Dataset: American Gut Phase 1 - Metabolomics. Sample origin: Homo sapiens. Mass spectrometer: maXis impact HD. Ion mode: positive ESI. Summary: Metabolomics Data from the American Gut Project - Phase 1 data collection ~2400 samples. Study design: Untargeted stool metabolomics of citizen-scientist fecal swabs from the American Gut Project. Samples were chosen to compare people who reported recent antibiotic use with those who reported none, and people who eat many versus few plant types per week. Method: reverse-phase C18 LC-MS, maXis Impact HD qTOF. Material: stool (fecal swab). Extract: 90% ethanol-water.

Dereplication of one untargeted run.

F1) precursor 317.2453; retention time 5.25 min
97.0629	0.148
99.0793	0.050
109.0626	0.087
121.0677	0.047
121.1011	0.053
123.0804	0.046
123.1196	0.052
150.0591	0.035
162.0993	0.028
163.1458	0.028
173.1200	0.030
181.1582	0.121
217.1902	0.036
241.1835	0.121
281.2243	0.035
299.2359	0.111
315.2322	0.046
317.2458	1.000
Composition C21H33O2+; not identified further.
Structure candidates for C21H32O2 [M+H]+, most likely first: 0.19 20-hydroxypregn-4-en-3-one, CC(O)C1CCC2C3CCC4=CC(=O)CCC4(C)C3CCC12C; 0.09 Ethyltestosterone, CCC1(O)CCC2C3CCC4=CC(=O)CCC4(C)C3CCC21C; 0.05 Norboletone, CCC1(O)CCC2C3CCC4=CC(=O)CCC4C3CCC21CC; 0.05 CC1CC2C3CCC4=CC(=O)CCC4(C)C3CCC2(C)C1(C)O; 0.05 Calusterone, CC1CC2=CC(=O)CCC2(C)C2CCC3(C)C(CCC3(C)O)C12; 0.57 not listed
Peak assignments: 317.2458 = precursor; 299.2359 = C21H31O+ loss of H2O; 281.2243 = C21H29+ loss of 2 H2O; 181.1582 = C12H21O+ loss of C9H12O; 163.1458 = C12H19+ loss of C9H14O2; 123.0804 = C8H11O+ loss of C13H22O; 121.1011 = C9H13+ loss of C12H20O2; 109.0626 = C7H9O+; 99.0793 = C6H11O+; 97.0629 = C6H9O+

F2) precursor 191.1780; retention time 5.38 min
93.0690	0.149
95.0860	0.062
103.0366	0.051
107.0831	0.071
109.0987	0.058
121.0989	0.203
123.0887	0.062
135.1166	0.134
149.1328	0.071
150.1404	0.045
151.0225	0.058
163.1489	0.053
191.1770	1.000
Composition C14H23+; not identified further. May be an in-source fragment.
Peak assignments: 191.1770 = precursor; 149.1328 = C11H17+ loss of C3H6; 135.1166 = C10H15+ loss of C4H8; 121.0989 = C9H13+ loss of C5H10; 109.0987 = C8H13+ loss of C6H10; 107.0831 = C8H11+ loss of C6H12; 95.0860 = C7H11+ loss of C7H12; 93.0690 = C7H9+ loss of C7H14

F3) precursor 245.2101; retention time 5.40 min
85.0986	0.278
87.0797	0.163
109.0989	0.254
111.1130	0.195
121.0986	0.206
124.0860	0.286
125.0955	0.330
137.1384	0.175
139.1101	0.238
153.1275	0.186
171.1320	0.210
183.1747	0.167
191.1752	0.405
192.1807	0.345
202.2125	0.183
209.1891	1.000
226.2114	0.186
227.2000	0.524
Composition C14H29O3+; not identified further.
Structure candidates for C14H28O3 [M+H]+, most likely first: 0.33 hydroxytetradecanoate, CCCCCCCCCCCC(O)CC(=O)O; 0.07 8-hydroxytetradecanoic acid, CCCCCCC(O)CCCCCCC(=O)O; 0.03 CCCCCCCCC(O)CCCCC(=O)O; 0.57 not listed
Peak assignments: 227.2000 = C14H27O2+ loss of H2O; 209.1891 = C14H25O+ loss of 2 H2O; 183.1747 = C12H23O+ loss of C2H6O2; 125.0955 = C8H13O+ loss of C6H16O2; 121.0986 = C9H13+ loss of C5H16O3; 109.0989 = C8H13+ loss of C6H16O3; 87.0797 = C5H11O+ loss of C9H18O2; 85.0986 = C6H13+ loss of C8H16O3

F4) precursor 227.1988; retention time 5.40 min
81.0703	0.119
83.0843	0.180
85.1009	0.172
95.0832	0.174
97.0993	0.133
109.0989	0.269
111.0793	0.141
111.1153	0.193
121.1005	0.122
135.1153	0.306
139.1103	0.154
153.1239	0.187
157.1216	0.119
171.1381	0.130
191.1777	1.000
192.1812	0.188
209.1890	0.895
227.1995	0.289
Composition C14H27O2+; not identified further. May be an in-source fragment of F3.
Peak assignments: 227.1995 = precursor; 209.1890 = C14H25O+ loss of H2O; 191.1777 = C14H23+ loss of 2 H2O; 171.1381 = C10H19O2+ loss of C4H8; 157.1216 = C9H17O2+ loss of C5H10; 139.1103 = C9H15O+ loss of C5H12O; 121.1005 = C9H13+ loss of C5H14O2; 111.1153 = C8H15+ loss of C6H12O2; 111.0793 = C7H11O+ loss of C7H16O; 109.0989 = C8H13+ loss of C6H14O2; 97.0993 = C7H13+ loss of C7H14O2; 95.0832 = C7H11+ loss of C7H16O2; 85.1009 = C6H13+ loss of C8H14O2; 83.0843 = C6H11+ loss of C8H16O2; 81.0703 = C6H9+ loss of C8H18O2

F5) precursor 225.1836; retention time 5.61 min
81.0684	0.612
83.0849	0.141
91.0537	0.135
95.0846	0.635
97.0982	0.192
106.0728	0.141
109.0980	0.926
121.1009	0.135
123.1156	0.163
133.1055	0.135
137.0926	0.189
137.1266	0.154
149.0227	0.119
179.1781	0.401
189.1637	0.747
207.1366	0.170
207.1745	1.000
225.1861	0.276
Composition C14H25O2+; not identified further.
Peak assignments: 207.1745 = C14H23O+ loss of H2O; 189.1637 = C14H21+ loss of 2 H2O; 179.1781 = C13H23+ loss of CH2O2; 123.1156 = C9H15+ loss of C5H10O2; 121.1009 = C9H13+ loss of C5H12O2; 95.0846 = C7H11+ loss of C7H14O2; 91.0537 = C7H7+ loss of C7H18O2; 83.0849 = C6H11+ loss of C8H14O2; 81.0684 = C6H9+ loss of C8H16O2

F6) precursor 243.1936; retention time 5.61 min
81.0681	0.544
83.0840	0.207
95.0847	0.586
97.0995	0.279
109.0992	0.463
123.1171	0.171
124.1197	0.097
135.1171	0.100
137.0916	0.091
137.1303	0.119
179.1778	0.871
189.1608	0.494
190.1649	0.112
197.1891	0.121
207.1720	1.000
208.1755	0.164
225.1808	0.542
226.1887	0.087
Likely formula C14H26O3 ([M+H]+, ion C14H27O3+).
Peak assignments: 225.1808 = C14H25O2+ loss of H2O; 207.1720 = C14H23O+ loss of 2 H2O; 197.1891 = C13H25O+ loss of CH2O2; 189.1608 = C14H21+ loss of 3 H2O; 179.1778 = C13H23+ loss of CH2O2 + H2O; 137.1303 = C10H17+ loss of C4H10O3; 123.1171 = C9H15+ loss of C5H12O3; 109.0992 = C8H13+ loss of C6H14O3; 97.0995 = C7H13+ loss of C7H14O3; 95.0847 = C7H11+ loss of C7H16O3; 83.0840 = C6H11+ loss of C8H16O3; 81.0681 = C6H9+ loss of C8H18O3

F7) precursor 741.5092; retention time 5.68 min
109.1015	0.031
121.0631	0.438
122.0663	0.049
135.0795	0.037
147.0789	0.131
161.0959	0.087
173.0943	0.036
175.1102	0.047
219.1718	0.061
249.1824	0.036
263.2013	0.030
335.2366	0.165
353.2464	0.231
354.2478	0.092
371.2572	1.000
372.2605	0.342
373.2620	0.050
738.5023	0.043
Composition C48H69O6+; not identified further.
Peak assignments: 371.2572 = C24H35O3+; 353.2464 = C24H33O2+; 219.1718 = C15H23O+; 175.1102 = C12H15O+; 161.0959 = C11H13O+; 147.0789 = C10H11O+; 121.0631 = C8H9O+

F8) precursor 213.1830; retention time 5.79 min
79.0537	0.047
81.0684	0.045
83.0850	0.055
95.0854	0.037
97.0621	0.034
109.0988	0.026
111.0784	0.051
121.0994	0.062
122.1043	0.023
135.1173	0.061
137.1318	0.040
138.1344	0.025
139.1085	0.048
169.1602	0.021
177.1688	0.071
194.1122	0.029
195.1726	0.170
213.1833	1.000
Composition C13H25O2+; not identified further.
Peak assignments: 213.1833 = precursor; 195.1726 = C13H23O+ loss of H2O; 137.1318 = C10H17+ loss of C3H8O2; 135.1173 = C10H15+ loss of C3H10O2; 111.0784 = C7H11O+ loss of C6H14O; 109.0988 = C8H13+ loss of C5H12O2; 97.0621 = C6H9O+ loss of C7H16O; 95.0854 = C7H11+ loss of C6H14O2; 83.0850 = C6H11+ loss of C7H14O2; 81.0684 = C6H9+ loss of C7H16O2; 79.0537 = C6H7+ loss of C7H18O2
